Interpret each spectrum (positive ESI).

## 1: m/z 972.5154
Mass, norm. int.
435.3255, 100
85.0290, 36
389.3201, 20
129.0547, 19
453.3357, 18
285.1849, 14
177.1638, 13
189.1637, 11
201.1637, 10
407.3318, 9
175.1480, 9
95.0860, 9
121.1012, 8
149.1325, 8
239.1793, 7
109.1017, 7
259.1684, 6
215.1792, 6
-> C48H78NO19+; most likely C48H74O19 as [M+NH4]+. No structure assigned. (p = 0.98). tR 4.1 min.
Peak assignments: 453.3357 C30H45O3+ | 435.3255 C30H43O2+ | 407.3318 C29H43O+ | 389.3201 C29H41+ | 285.1849 C19H25O2+ | 239.1793 C18H23+ | 215.1792 C16H23+ | 201.1637 C15H21+ | 189.1637 C14H21+ | 177.1638 C13H21+ | 175.1480 C13H19+ | 149.1325 C11H17+ | 129.0547 C6H9O3+ | 121.1012 C9H13+ | 109.1017 C8H13+ | 95.0860 C7H11+ | 85.0290 C4H5O2+
Ranked candidates for C48H74O19 [M+NH4]+: 0.32 CC1OC(OC2C(OC3C(OC4CCC5(C)C(CCC6(C)C5CC=C5C7CC8(C)CC(OC8=O)C7(C)CCC56C)C4(C)CO)OC(C(=O)O)C(O)C3O)OC(CO)C(O)C2O)C(O)C(O)C1O | 0.06 Dumortierinoside A, CC1OC(OC2C(OC3C(OC4CCC5(C)C(CCC6(C)C5CC=C5C7CC(C)(C)CC(O)C78CC(OC8=O)C56C)C4(C)C)OC(C(=O)O)C(O)C3O)OC(CO)C(O)C2O)C(O)C(O)C1O | 0.06 CC1OC(OC2C(OC3C(OC4CCC5(C)C(CCC6(C)C5CC=C5C7CC(C)(C(=O)O)CC(=O)C7(C)CCC56C)C4(C)C)OC(C(=O)O)C(O)C3O)OC(CO)C(O)C2O)C(O)C(O)C1O | 0.56 other

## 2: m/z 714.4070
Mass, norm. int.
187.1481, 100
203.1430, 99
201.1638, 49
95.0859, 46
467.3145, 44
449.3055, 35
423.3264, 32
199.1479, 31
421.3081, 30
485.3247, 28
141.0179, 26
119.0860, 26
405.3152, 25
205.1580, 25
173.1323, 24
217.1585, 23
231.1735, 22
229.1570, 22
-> C36H60NO13+; most likely C36H56O13 as [M+NH4]+. No structure assigned. (p = 1.00). tR 4.2 min.
Peak assignments: 423.3264 C29H43O2+ | 217.1585 C15H21O+ | 205.1580 C14H21O+ | 203.1430 C14H19O+ | 201.1638 C15H21+ | 199.1479 C15H19+ | 187.1481 C14H19+ | 173.1323 C13H17+ | 141.0179 C6H5O4+ | 119.0860 C9H11+ | 95.0859 C7H11+

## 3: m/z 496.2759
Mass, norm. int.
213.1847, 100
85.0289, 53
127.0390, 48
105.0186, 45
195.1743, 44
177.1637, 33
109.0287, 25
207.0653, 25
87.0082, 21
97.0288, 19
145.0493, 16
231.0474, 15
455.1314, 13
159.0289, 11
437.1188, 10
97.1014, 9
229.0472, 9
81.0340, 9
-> C22H42NO11+; most likely C22H38O11 as [M+NH4]+. No structure assigned. (p = 0.98). tR 4.3 min.
Peak assignments: 213.1847 C13H25O2+ | 207.0653 C11H11O4+ | 195.1743 C13H23O+ | 177.1637 C13H21+ | 159.0289 C6H7O5+ | 145.0493 C6H9O4+ | 127.0390 C6H7O3+ | 109.0287 C6H5O2+ | 105.0186 C3H5O4+ | 97.1014 C7H13+ | 97.0288 C5H5O2+ | 87.0082 C3H3O3+ | 85.0289 C4H5O2+ | 81.0340 C5H5O+

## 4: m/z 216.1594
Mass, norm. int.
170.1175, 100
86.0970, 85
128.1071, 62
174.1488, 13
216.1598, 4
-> C11H21NO3, seen as [M+H]+; assigned to Ethyl 3-(N-butylacetamido)propionate, CCCCN(CCC(=O)OCC)C(C)=O. (p = 0.96). tR 4.3 min.
Peak assignments: 216.1598 C11H22NO3+ precursor | 174.1488 C9H20NO2+ (C2H2O lost) | 170.1175 C9H16NO2+ (C2H6O lost) | 128.1071 C7H14NO+ (*CN(CCCC)C(C)=O) | 86.0970 C5H12N+
Ranked candidates for C11H21NO3 [M+H]+: 0.96 Ethyl 3-(N-butylacetamido)propionate, CCCCN(CCC(=O)OCC)C(C)=O | 0.04 other

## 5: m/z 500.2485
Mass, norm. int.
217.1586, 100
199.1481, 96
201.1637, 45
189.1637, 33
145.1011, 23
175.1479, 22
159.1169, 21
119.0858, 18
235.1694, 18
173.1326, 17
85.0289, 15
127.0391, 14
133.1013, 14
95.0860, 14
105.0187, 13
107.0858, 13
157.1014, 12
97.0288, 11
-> C24H38NO10+; most likely C24H34O10 as [M+NH4]+. No structure assigned. (p = 0.97). tR 4.3 min.
Peak assignments: 235.1694 C15H23O2+ | 217.1586 C15H21O+ | 201.1637 C15H21+ | 199.1481 C15H19+ | 189.1637 C14H21+ | 175.1479 C13H19+ | 173.1326 C13H17+ | 159.1169 C12H15+ | 157.1014 C12H13+ | 145.1011 C11H13+ | 133.1013 C10H13+ | 127.0391 C6H7O3+ | 119.0858 C9H11+ | 107.0858 C8H11+ | 105.0187 C3H5O4+ | 97.0288 C5H5O2+ | 95.0860 C7H11+ | 85.0289 C4H5O2+

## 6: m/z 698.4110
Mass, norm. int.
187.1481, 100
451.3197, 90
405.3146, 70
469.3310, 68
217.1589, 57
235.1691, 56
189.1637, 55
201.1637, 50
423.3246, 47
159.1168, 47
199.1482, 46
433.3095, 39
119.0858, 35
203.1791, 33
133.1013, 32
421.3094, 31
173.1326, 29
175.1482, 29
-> C36H60NO12+; most likely C36H56O12 as [M+NH4]+. No structure assigned. (p = 0.99). tR 4.5 min.
Peak assignments: 469.3310 C30H45O4+ | 423.3246 C29H43O2+ | 235.1691 C15H23O2+ | 217.1589 C15H21O+ | 203.1791 C15H23+ | 201.1637 C15H21+ | 199.1482 C15H19+ | 189.1637 C14H21+ | 187.1481 C14H19+ | 175.1482 C13H19+ | 173.1326 C13H17+ | 159.1168 C12H15+ | 133.1013 C10H13+ | 119.0858 C9H11+

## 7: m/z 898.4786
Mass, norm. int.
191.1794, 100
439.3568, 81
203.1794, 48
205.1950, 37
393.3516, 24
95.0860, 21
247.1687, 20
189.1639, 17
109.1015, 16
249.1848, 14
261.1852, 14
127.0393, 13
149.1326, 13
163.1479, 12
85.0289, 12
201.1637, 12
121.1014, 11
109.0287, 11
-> C45H72NO17+; most likely C45H68O17 as [M+NH4]+. No structure assigned. Likely class: Prenol lipids. (p = 0.98). tR 4.6 min.
Peak assignments: 439.3568 C30H47O2+ | 393.3516 C29H45+ | 261.1852 C17H25O2+ | 249.1848 C16H25O2+ | 247.1687 C16H23O2+ | 205.1950 C15H25+ | 203.1794 C15H23+ | 201.1637 C15H21+ | 191.1794 C14H23+ | 189.1639 C14H21+ | 163.1479 C12H19+ | 149.1326 C11H17+ | 127.0393 C6H7O3+ | 121.1014 C9H13+ | 109.1015 C8H13+ | 109.0287 C6H5O2+ | 95.0860 C7H11+ | 85.0289 C4H5O2+

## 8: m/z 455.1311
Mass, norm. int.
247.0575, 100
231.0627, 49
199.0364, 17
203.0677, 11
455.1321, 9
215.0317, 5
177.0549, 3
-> C22H24NaO9+; most likely C22H24O9 as [M+Na]+. No structure assigned. (p = 0.97). tR 4.9 min.
Peak assignments: 455.1321 C22H24NaO9+ precursor | 247.0575 C11H12NaO5+ | 231.0627 C11H12NaO4+ | 215.0317 C10H8NaO4+ | 203.0677 C10H12NaO3+ | 199.0364 C10H8NaO3+

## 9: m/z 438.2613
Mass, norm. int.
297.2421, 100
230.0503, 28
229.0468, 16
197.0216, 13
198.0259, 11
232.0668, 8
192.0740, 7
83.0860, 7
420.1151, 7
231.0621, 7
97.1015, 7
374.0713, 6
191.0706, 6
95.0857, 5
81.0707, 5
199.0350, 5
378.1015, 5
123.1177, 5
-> Fragments are those of a lysophosphatidylethanolamine. Mass fits LPE 15:1, C20H40NO7P, as [M+H]+. tR 5.1 min.
Peak assignments: 297.2421 C18H33O3+ | 229.0468 C6H14O7P+ | 197.0216 C5H10O6P+ | 191.0706 C11H11O3+ | 123.1177 C9H15+ | 97.1015 C7H13+ | 95.0857 C7H11+ | 83.0860 C6H11+ | 81.0707 C6H9+

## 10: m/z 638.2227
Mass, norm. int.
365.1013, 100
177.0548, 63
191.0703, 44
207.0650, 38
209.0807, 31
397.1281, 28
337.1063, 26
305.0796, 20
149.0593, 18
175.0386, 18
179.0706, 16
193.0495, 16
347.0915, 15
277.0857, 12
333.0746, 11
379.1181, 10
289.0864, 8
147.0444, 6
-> C33H36NO12+; most likely C33H32O12 as [M+NH4]+. No structure assigned. (p = 0.91). tR 5.2 min.
Peak assignments: 397.1281 C22H21O7+ | 379.1181 C22H19O6+ | 365.1013 C21H17O6+ | 347.0915 C21H15O5+ | 337.1063 C20H17O5+ | 289.0864 C19H13O3+ | 277.0857 C18H13O3+ | 209.0807 C11H13O4+ | 207.0650 C11H11O4+ | 193.0495 C10H9O4+ | 191.0703 C11H11O3+ | 179.0706 C10H11O3+ | 177.0548 C10H9O3+ | 175.0386 C10H7O3+ | 149.0593 C9H9O2+ | 147.0444 C9H7O2+

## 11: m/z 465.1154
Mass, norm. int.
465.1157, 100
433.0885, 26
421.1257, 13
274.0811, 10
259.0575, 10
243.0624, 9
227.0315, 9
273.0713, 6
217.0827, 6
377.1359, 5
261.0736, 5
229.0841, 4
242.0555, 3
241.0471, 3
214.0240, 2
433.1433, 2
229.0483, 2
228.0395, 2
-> C23H22NaO9+; most likely C23H22O9 as [M+Na]+. No structure assigned. (p = 0.93). tR 5.3 min.
Peak assignments: 465.1157 C23H22NaO9+ precursor | 433.0885 C22H18NaO8+ (CH4O lost) | 421.1257 C22H22NaO7+ (CO2 lost) | 377.1359 C21H22NaO5+ (C2O4 lost) | 274.0811 C13H15NaO5+• | 261.0736 C12H14NaO5+ | 259.0575 C12H12NaO5+ | 243.0624 C12H12NaO4+ | 242.0555 C12H11NaO4+• | 241.0471 C12H10NaO4+ | 229.0841 C12H14NaO3+ | 229.0483 C11H10NaO4+ | 227.0315 C11H8NaO4+

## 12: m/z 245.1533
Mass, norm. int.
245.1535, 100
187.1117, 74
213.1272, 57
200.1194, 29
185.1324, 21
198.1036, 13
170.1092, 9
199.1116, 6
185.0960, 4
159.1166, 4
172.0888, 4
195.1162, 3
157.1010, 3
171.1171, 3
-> Ion formula C16H21O2+; adduct and structure open. (p = 1.00). tR 5.4 min.
Peak assignments: 245.1535 C16H21O2+ precursor | 213.1272 C15H17O+ (CH4O lost) | 200.1194 C14H16O+• | 199.1116 C14H15O+ (C2H6O lost) | 198.1036 C14H14O+• | 195.1162 C15H15+ (CH6O2 lost) | 187.1117 C13H15O+ (C3H6O lost) | 185.1324 C14H17+ (C2H4O2 lost) | 185.0960 C13H13O+ (C3H8O lost) | 170.1092 C13H14+• | 159.1166 C12H15+ (C4H6O2 lost) | 157.1010 C12H13+ (C4H8O2 lost)

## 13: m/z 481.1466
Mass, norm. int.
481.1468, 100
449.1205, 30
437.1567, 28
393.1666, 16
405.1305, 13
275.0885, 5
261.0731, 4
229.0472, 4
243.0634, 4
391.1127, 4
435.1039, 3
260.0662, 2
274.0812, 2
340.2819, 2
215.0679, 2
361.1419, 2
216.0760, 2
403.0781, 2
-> C24H26NaO9+; most likely C24H26O9 as [M+Na]+. No structure assigned. (p = 0.94). tR 5.4 min.
Peak assignments: 481.1468 C24H26NaO9+ precursor | 449.1205 C23H22NaO8+ (CH4O lost) | 437.1567 C23H26NaO7+ (CO2 lost) | 435.1039 C22H20NaO8+ (C2H6O lost) | 405.1305 C22H22NaO6+ (C2H4O3 lost) | 393.1666 C22H26NaO5+ (C2O4 lost) | 361.1419 C21H22NaO4+ | 275.0885 C13H16NaO5+ | 261.0731 C12H14NaO5+ | 243.0634 C12H12NaO4+ | 229.0472 C11H10NaO4+ | 215.0679 C11H12NaO3+

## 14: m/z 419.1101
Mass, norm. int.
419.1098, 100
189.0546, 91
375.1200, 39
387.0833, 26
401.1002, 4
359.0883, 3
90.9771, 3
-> C22H20NaO7+; most likely C22H20O7 as [M+Na]+. No structure assigned. (p = 0.93). tR 5.4 min.
Peak assignments: 419.1098 C22H20NaO7+ precursor | 387.0833 C21H16NaO6+ (CH4O lost) | 375.1200 C21H20NaO5+ (CO2 lost) | 189.0546 C11H9O3+

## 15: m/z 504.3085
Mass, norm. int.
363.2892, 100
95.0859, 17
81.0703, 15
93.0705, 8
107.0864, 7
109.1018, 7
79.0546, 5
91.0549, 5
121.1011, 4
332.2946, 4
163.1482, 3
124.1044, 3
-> LPE 20:3, C25H46NO7P, [M+H]+; lysophosphatidylethanolamine by its class-specific fragments. tR 5.7 min.
Peak assignments: 363.2892 C23H39O3+ | 121.1011 C9H13+ | 109.1018 C8H13+ | 107.0864 C8H11+ | 95.0859 C7H11+ | 93.0705 C7H9+ | 91.0549 C7H7+ | 81.0703 C6H9+ | 79.0546 C6H7+

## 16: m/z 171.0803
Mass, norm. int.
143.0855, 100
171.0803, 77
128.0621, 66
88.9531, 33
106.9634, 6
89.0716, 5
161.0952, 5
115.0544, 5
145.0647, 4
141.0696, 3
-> Ion formula C12H11O+; adduct and structure open. (p = 1.00). tR 6.0 min.
Peak assignments: 171.0803 C12H11O+ precursor | 143.0855 C11H11+ (CO lost) | 128.0621 C10H8+• | 115.0544 C9H7+ (C3H4O lost)

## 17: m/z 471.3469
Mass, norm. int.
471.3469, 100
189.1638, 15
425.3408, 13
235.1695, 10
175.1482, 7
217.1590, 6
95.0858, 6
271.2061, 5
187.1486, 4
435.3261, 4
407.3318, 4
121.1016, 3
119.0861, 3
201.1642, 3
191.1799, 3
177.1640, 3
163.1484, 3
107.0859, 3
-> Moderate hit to enoxolone, CC1(C(=O)O)CCC2(C)CCC3(C)C(=CC(=O)C4C5(C)CCC(O)C(C)(C)C5CCC43C)C2C1; C30H46O4 as [M+H]+. The formula is firmer than the structure. Could also be CC1(C(=O)O)CCC2(C)CCC3(C)C(=C2C1)CC(=O)C1C2(C)CCC(O)C(C)(C)C2CCC13C. tR 6.4 min.
Peak assignments: 471.3469 C30H47O4+ precursor | 435.3261 C30H43O2+ (2 H2O lost) | 425.3408 C29H45O2+ (CH2O2 lost) | 407.3318 C29H43O+ (CH2O2 + H2O lost) | 271.2061 C19H27O+ | 235.1695 C15H23O2+ | 217.1590 C15H21O+ | 191.1799 C14H23+ | 189.1638 C14H21+ | 177.1640 C13H21+ | 175.1482 C13H19+ | 121.1016 C9H13+ | 119.0861 C9H11+ | 107.0859 C8H11+ | 95.0858 C7H11+

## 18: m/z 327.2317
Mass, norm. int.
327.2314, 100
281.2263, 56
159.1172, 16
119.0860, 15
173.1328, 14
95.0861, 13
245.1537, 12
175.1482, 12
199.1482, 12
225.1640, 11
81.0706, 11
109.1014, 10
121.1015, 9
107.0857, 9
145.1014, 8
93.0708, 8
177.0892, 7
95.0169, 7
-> Ion formula C22H31O2+; adduct and structure open. (p = 0.99). tR 6.6 min.
Peak assignments: 327.2314 C22H31O2+ precursor | 281.2263 C21H29+ (CH2O2 lost) | 245.1537 C16H21O2+ (C6H10 lost) | 225.1640 C17H21+ | 199.1482 C15H19+ | 175.1482 C13H19+ | 173.1328 C13H17+ | 159.1172 C12H15+ | 145.1014 C11H13+ | 121.1015 C9H13+ | 119.0860 C9H11+ | 109.1014 C8H13+ | 107.0857 C8H11+ | 95.0861 C7H11+ | 93.0708 C7H9+ | 81.0706 C6H9+

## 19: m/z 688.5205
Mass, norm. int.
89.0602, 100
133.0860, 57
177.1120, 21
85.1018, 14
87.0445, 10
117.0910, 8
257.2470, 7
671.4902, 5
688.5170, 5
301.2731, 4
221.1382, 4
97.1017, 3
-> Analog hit: Polidocanol | CCCCCCCCCCCCOCCOCCOCCOCCOCCOCCOCCOCCOCCO | [M+NH4]+ | delta +88.0524 | +C4H8O2. Ion C34H74NO12+, neutral C34H70O12. Treat the relationship as a lead only. tR 7.1 min.
Peak assignments: 688.5170 C34H74NO12+ precursor | 301.2731 C18H37O3+ | 257.2470 C16H33O2+ | 221.1382 C10H21O5+ | 177.1120 C8H17O4+ | 133.0860 C6H13O3+ | 117.0910 C6H13O2+ | 97.1017 C7H13+ | 89.0602 C4H9O2+ | 87.0445 C4H7O2+ | 85.1018 C6H13+

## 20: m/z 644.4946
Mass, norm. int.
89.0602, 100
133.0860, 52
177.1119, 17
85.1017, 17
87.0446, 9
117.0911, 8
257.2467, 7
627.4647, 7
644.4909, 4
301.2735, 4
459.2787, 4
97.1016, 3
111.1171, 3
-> Level 3: related to the [M+NH4]+ ion of Polidocanol, CCCCCCCCCCCCOCCOCCOCCOCCOCCOCCOCCOCCOCCO, with +C2H4O (+44.0262 Da). Formula C32H66O11, [M+NH4]+. The formula is firmer than the structure. tR 7.1 min.
Peak assignments: 644.4909 C32H70NO11+ precursor | 459.2787 C20H43O11+ | 301.2735 C18H37O3+ | 177.1119 C8H17O4+ | 133.0860 C6H13O3+ | 117.0911 C6H13O2+ | 111.1171 C8H15+ | 97.1016 C7H13+ | 89.0602 C4H9O2+ | 87.0446 C4H7O2+ | 85.1017 C6H13+

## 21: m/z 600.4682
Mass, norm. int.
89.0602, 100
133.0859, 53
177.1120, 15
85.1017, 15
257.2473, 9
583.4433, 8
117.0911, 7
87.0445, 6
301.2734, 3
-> C30H66NO10+; most likely C30H62O10 as [M+NH4]+. No structure assigned. (p = 0.97). tR 7.1 min.
Peak assignments: 583.4433 C30H63O10+ (NH3 lost) | 257.2473 C16H33O2+ | 177.1120 C8H17O4+ | 133.0859 C6H13O3+ | 117.0911 C6H13O2+ | 89.0602 C4H9O2+ | 87.0445 C4H7O2+ | 85.1017 C6H13+
Ranked candidates for C30H62O10 [M+NH4]+: 0.51 CCCCCCCCCCOCC(C)OCC(C)OCCOCCOCCOCCOCCOCCOCCO | 0.03 Polidocanol, CCCCCCCCCCCCOCCOCCOCCOCCOCCOCCOCCOCCOCCO | 0.46 other

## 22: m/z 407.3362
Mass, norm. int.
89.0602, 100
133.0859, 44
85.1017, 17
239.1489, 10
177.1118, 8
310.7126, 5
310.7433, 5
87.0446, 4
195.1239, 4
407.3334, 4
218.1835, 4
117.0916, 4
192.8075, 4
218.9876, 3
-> Tentative: Laureth-5 (C22H46O6, [M+H]+), CCCCCCCCCCCCOCCOCCOCCOCCOCCO, or a close isomer. Branching and double-bond position are not determined by this spectrum. tR 7.4 min.
Peak assignments: 407.3334 C22H47O6+ precursor | 239.1489 C10H23O6+ | 195.1239 C8H19O5+ | 117.0916 C6H13O2+ | 85.1017 C6H13+

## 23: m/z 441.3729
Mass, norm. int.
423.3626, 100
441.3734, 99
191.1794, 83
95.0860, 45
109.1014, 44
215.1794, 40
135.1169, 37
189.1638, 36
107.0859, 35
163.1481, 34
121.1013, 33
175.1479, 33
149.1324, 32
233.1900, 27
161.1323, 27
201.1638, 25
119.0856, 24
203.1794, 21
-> Ion formula C30H49O2+; adduct and structure open. (p = 1.00). tR 7.8 min.
Peak assignments: 441.3734 C30H49O2+ precursor | 423.3626 C30H47O+ (H2O lost) | 233.1900 C16H25O+ | 215.1794 C16H23+ | 203.1794 C15H23+ | 201.1638 C15H21+ | 191.1794 C14H23+ | 189.1638 C14H21+ | 175.1479 C13H19+ | 163.1481 C12H19+ | 161.1323 C12H17+ | 149.1324 C11H17+ | 135.1169 C10H15+ | 121.1013 C9H13+ | 119.0856 C9H11+ | 109.1014 C8H13+ | 107.0859 C8H11+ | 95.0860 C7H11+

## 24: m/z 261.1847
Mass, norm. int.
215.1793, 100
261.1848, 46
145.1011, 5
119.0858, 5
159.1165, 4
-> Ion formula C17H25O2+; adduct and structure open. (p = 1.00). tR 8.3 min.
Peak assignments: 261.1848 C17H25O2+ precursor | 215.1793 C16H23+ (CH2O2 lost) | 159.1165 C12H15+ | 145.1011 C11H13+ | 119.0858 C9H11+

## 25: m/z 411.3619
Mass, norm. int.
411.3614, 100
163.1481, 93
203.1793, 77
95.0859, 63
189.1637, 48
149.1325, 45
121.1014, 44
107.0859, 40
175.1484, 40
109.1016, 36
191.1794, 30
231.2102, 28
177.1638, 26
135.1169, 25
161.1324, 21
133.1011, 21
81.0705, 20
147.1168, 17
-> Ion formula C29H47O+; adduct and structure open. Likely class: Prenol lipids. (p = 1.00). tR 8.4 min.
Peak assignments: 411.3614 C29H47O+ precursor | 231.2102 C17H27+ | 203.1793 C15H23+ | 191.1794 C14H23+ | 189.1637 C14H21+ | 177.1638 C13H21+ | 175.1484 C13H19+ | 163.1481 C12H19+ | 161.1324 C12H17+ | 149.1325 C11H17+ | 147.1168 C11H15+ | 135.1169 C10H15+ | 133.1011 C10H13+ | 121.1014 C9H13+ | 109.1016 C8H13+ | 107.0859 C8H11+ | 95.0859 C7H11+ | 81.0705 C6H9+

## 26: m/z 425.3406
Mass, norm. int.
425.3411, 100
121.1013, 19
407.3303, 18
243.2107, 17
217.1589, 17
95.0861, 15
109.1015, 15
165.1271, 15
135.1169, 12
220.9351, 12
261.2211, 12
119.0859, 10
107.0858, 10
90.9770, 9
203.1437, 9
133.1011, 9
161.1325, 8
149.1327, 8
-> Best ion formula, uncertain: C29H45O2+. (p = 0.89). tR 8.4 min.
Peak assignments: 425.3411 C29H45O2+ precursor | 407.3303 C29H43O+ (H2O lost) | 261.2211 C18H29O+ | 243.2107 C18H27+ | 217.1589 C15H21O+ | 203.1437 C14H19O+ | 165.1271 C11H17O+ | 161.1325 C12H17+ | 149.1327 C11H17+ | 135.1169 C10H15+ | 133.1011 C10H13+ | 121.1013 C9H13+ | 119.0859 C9H11+ | 109.1015 C8H13+ | 107.0858 C8H11+ | 95.0861 C7H11+

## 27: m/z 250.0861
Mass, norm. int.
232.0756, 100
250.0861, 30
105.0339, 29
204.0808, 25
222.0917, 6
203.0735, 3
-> C16H12NO2+; most likely C16H11NO2 as [M+H]+. No structure assigned. (p = 0.98). tR 8.6 min.
Peak assignments: 250.0861 C16H12NO2+ precursor | 232.0756 C16H10NO+ (H2O lost) | 222.0917 C15H12NO+ (CO lost) | 204.0808 C15H10N+ (CH2O2 lost) | 105.0339 C7H5O+
Ranked candidates for C16H11NO2 [M+H]+: 0.34 2-Cyano-3,3-diphenylacrylic acid, N#CC(C(=O)O)=C(c1ccccc1)c1ccccc1 | 0.66 other

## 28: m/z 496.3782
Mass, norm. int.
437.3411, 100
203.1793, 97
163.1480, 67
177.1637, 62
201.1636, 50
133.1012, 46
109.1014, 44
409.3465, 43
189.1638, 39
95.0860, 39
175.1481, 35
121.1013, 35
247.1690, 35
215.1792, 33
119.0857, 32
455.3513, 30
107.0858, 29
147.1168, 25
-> Formula only (level 4): ion C32H50NO3+; adduct uncertain. tR 9.0 min.
Peak assignments: 455.3513 C30H47O3+ (C2H3N lost) | 437.3411 C30H45O2+ (C2H5NO lost) | 409.3465 C29H45O+ (C3H5NO2 lost) | 247.1690 C16H23O2+ | 215.1792 C16H23+ | 203.1793 C15H23+ | 201.1636 C15H21+ | 189.1638 C14H21+ | 177.1637 C13H21+ | 175.1481 C13H19+ | 163.1480 C12H19+ | 147.1168 C11H15+ | 133.1012 C10H13+ | 121.1013 C9H13+ | 119.0857 C9H11+ | 109.1014 C8H13+ | 107.0858 C8H11+ | 95.0860 C7H11+

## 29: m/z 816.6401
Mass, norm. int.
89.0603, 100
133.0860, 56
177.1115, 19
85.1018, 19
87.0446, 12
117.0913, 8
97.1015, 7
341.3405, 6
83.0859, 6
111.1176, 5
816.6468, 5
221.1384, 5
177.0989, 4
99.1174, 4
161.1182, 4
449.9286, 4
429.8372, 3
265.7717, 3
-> C42H90NO13+; most likely C42H86O13 as [M+NH4]+. No structure assigned. Likely class: Organooxygen compounds. (p = 0.96). tR 10.7 min.
Peak assignments: 816.6468 C42H90NO13+ precursor | 341.3405 C22H45O2+ | 221.1384 C10H21O5+ | 177.1115 C8H17O4+ | 133.0860 C6H13O3+ | 117.0913 C6H13O2+ | 111.1176 C8H15+ | 97.1015 C7H13+ | 89.0603 C4H9O2+ | 87.0446 C4H7O2+ | 85.1018 C6H13+ | 83.0859 C6H11+
Ranked candidates for C42H86O13 [M+NH4]+: 0.30 CCCCCCCCCCCCCCCCCCOCCOCCOCCOCCOCCOCCOCCOCCOCCOCCOCCOCCO | 0.70 other

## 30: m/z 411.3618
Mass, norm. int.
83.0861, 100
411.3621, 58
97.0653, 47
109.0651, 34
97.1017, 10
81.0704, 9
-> Ion formula C29H47O+; adduct and structure open. (p = 1.00). tR 13.3 min.
Peak assignments: 411.3621 C29H47O+ precursor | 109.0651 C7H9O+ | 97.1017 C7H13+ | 97.0653 C6H9O+ | 83.0861 C6H11+ | 81.0704 C6H9+

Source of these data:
Sample origin: Stachytarpheta cayennensis
Instrument: Q Exactive
Run details: method: C18 reverse phase, positive mode, Q Exactive; material: plant; extract: methanol-water (4:1); latitude and longitude as deposited: 21.63 N, 158.05 W
Dataset: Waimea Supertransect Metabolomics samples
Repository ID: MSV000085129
